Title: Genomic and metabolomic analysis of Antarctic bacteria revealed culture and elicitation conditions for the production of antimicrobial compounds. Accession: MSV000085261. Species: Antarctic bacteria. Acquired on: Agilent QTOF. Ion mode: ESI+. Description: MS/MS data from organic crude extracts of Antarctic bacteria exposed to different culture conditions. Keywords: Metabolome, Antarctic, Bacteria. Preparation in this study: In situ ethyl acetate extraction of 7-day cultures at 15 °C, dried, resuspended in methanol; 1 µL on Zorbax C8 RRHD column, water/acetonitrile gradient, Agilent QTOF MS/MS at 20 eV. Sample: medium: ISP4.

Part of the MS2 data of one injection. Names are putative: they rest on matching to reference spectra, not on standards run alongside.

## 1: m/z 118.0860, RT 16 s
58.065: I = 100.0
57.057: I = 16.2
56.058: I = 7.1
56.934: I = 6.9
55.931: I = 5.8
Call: Ion formula C5H12NO2+; adduct and structure open. Likely class: Carboxylic acids and derivatives. Estimated probability 0.99.
Assigned peaks: 58.065 C3H8N+

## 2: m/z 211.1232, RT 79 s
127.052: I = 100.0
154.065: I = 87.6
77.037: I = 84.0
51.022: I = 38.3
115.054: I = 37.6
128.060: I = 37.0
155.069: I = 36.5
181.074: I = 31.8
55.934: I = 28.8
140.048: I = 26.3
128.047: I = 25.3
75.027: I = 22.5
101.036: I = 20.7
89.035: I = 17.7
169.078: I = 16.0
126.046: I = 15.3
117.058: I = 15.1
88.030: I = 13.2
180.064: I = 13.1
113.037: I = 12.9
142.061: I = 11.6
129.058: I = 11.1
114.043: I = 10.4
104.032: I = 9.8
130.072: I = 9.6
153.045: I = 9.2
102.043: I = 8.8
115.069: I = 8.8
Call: Ion C14H15N2+, likely [M+H]+ of C14H14N2; structure open. Estimated probability 0.91.
Assigned peaks: 51.022 C4H3+; 77.037 C6H5+; 113.037 C9H5+; 115.054 C9H7+; 127.052 C10H7+; 140.048 C10H6N+; 154.065 C11H8N+
Possible structures for C14H14N2 [M+H]+ (probability): 0.41 1-propyl-9H-pyrido[3,4-b]indole, CCCc1nccc2c1[nH]c1ccccc12; 0.59 not listed

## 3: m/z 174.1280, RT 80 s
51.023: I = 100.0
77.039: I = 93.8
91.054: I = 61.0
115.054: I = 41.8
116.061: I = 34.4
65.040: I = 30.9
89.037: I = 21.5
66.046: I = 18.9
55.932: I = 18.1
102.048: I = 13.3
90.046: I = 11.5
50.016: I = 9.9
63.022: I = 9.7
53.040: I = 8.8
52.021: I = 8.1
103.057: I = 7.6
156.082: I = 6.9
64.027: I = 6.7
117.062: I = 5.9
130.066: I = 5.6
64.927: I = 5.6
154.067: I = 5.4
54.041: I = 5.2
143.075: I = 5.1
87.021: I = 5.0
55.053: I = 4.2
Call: Ion formula C12H16N+; adduct and structure open. Estimated probability 1.00.
Assigned peaks: 51.023 C4H3+; 53.040 C4H5+; 55.053 C4H7+; 63.022 C5H3+; 65.040 C5H5+; 77.039 C6H5+; 89.037 C7H5+; 91.054 C7H7+; 115.054 C9H7+; 130.066 C9H8N+

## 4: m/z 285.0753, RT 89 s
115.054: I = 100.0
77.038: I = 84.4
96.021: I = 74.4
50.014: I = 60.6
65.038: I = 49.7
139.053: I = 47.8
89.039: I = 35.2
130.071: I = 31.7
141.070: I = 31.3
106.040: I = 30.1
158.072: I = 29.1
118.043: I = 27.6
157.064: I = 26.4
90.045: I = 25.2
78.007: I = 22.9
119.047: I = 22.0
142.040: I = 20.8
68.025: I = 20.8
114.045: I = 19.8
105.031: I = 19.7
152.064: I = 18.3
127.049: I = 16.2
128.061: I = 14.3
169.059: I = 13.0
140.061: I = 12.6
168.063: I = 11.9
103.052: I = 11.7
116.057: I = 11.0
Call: Ion C16H13O5+, likely [M+H]+ of C16H12O5; structure open. Estimated probability 1.00.
Assigned peaks: 65.038 C5H5+; 77.038 C6H5+; 89.039 C7H5+; 115.054 C9H7+; 139.053 C11H7+; 141.070 C11H9+; 157.064 C11H9O+
Possible structures for C16H12O5 [M+H]+ (probability): 0.46 Glycitein, COc1cc2c(=O)c(-c3ccc(O)cc3)coc2cc1O; 0.05 Prunetin, COc1cc(O)c2c(=O)c(-c3ccc(O)cc3)coc2c1; 0.04 biochanin A, COc1ccc(-c2coc3cc(O)cc(O)c3c2=O)cc1; 0.45 not listed

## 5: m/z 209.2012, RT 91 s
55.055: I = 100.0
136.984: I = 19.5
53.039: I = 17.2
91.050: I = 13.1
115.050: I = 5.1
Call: Ion formula C13H25N2+; adduct and structure open. Estimated probability 0.98.
Assigned peaks: 53.039 C4H5+; 55.055 C4H7+
Possible structures for C13H24N2 [M+H]+ (probability): 0.14 N,N'-dicyclohexylmethanimidamide, C(=NC1CCCCC1)NC1CCCCC1; 0.86 not listed

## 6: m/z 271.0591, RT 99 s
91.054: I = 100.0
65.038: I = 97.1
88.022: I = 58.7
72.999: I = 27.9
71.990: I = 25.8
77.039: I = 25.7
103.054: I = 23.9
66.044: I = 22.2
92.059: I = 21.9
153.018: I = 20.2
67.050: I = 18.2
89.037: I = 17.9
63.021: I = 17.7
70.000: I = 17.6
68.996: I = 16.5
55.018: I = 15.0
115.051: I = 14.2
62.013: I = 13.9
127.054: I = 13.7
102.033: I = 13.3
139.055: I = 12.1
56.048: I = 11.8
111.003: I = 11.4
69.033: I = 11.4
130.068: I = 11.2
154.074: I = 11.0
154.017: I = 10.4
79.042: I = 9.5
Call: Ion formula C15H11O5+; adduct and structure open. Estimated probability 0.90.
Assigned peaks: 55.018 C3H3O+; 63.021 C5H3+; 65.038 C5H5+; 68.996 C3HO2+; 69.033 C4H5O+; 77.039 C6H5+; 91.054 C7H7+; 103.054 C8H7+; 127.054 C10H7+; 139.055 C11H7+; 153.018 C7H5O4+

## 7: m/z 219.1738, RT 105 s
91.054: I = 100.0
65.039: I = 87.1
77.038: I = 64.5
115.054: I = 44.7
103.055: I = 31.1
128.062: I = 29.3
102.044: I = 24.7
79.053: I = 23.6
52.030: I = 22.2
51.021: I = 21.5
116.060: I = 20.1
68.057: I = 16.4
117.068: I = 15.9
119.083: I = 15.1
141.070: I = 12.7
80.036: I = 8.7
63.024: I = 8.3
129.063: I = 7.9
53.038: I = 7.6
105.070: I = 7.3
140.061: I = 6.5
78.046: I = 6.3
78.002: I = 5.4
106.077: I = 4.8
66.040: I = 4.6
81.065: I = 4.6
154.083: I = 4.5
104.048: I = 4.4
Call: Ion formula C15H23O+; adduct and structure open. Estimated probability 0.99.
Assigned peaks: 51.021 C4H3+; 53.038 C4H5+; 63.024 C5H3+; 65.039 C5H5+; 77.038 C6H5+; 79.053 C6H7+; 91.054 C7H7+; 103.055 C8H7+; 105.070 C8H9+; 115.054 C9H7+; 117.068 C9H9+

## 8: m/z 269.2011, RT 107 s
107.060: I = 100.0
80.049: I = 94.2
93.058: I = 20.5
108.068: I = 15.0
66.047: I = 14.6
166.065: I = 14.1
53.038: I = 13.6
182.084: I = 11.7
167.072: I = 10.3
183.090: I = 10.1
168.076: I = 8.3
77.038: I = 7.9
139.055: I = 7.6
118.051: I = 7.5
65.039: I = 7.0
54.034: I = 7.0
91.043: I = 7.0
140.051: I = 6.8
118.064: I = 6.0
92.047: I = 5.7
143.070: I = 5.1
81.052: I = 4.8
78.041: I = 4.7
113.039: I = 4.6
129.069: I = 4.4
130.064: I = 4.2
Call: Tentative: 6PPD (C18H24N2, [M+H]+), CC(C)CC(C)Nc1ccc(Nc2ccccc2)cc1, or a close isomer.
Assigned peaks: 53.038 C4H5+; 65.039 C5H5+; 80.049 C5H6N+; 107.060 C6H7N2+; 139.055 C11H7+

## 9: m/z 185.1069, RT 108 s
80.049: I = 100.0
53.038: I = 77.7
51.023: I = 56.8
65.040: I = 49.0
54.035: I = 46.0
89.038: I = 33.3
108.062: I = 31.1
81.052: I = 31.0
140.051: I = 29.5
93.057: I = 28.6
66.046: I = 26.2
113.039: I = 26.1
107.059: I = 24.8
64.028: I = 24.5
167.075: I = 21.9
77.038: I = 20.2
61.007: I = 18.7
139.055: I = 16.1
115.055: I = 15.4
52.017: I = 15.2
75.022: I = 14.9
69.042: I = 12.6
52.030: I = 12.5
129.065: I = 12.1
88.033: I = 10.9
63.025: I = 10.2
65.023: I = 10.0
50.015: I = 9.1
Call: Ion C12H13N2+, likely [M+H]+ of C12H12N2; structure open. Estimated probability 0.96.
Assigned peaks: 51.023 C4H3+; 52.017 C3H2N+; 53.038 C4H5+; 54.035 C3H4N+; 77.038 C6H5+; 80.049 C5H6N+; 89.038 C7H5+; 107.059 C6H7N2+; 113.039 C9H5+; 115.055 C9H7+; 139.055 C11H7+

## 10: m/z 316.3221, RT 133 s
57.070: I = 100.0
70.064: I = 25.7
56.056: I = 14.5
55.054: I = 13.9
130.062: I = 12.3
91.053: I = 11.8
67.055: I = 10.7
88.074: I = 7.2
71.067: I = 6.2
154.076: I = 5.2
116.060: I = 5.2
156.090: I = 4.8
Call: Ion formula C19H42NO2+; adduct and structure open. Estimated probability 0.98.
Assigned peaks: 55.054 C4H7+; 57.070 C4H9+; 67.055 C5H7+

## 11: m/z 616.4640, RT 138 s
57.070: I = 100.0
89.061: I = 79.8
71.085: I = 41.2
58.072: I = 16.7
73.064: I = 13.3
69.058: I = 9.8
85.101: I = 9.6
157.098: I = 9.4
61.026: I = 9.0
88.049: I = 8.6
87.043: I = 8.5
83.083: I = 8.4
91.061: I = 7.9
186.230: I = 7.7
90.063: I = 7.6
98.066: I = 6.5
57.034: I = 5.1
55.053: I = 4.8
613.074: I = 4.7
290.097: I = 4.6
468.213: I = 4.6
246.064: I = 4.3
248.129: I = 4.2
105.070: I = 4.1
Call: Ion C30H66NO11+, likely [M+NH4]+ of C30H62O11; structure open. Likely class: Organooxygen compounds. Estimated probability 0.93.
Assigned peaks: 55.053 C4H7+; 57.034 C3H5O+; 57.070 C4H9+; 71.085 C5H11+; 73.064 C4H9O+; 85.101 C6H13+; 87.043 C4H7O2+; 89.061 C4H9O2+; 105.070 C8H9+; 248.129 C14H18NO3+
Possible structures for C30H62O11 [M+NH4]+ (probability): 0.49 CCCCCCCCCCOCCOCCOCCOCCOCCOCCOCCOCCOCCOCCO; 0.51 not listed

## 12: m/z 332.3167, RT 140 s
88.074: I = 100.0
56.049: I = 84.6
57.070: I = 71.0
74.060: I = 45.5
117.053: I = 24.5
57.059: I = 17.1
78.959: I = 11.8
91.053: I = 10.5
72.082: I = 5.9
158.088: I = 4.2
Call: Ion formula C19H42NO3+; adduct and structure open. Likely class: Organonitrogen compounds. Estimated probability 0.96.
Assigned peaks: 56.049 C3H6N+; 57.070 C4H9+; 74.060 C3H8NO+; 88.074 C4H10NO+; 91.053 C7H7+; 117.053 C5H9O3+
Possible structures for C19H41NO3 [M+H]+ (probability): 0.13 CCCCCCCCCCCCCCC[N+]([O-])(CCO)CCO (in silico); 0.04 2-[3-dodecoxypropyl(2-hydroxyethyl)amino]ethanol, CCCCCCCCCCCCOCCCN(CCO)CCO; 0.03 CCCCCCCCCCCCCCOCN(CCO)CCO (in silico); 0.80 not listed
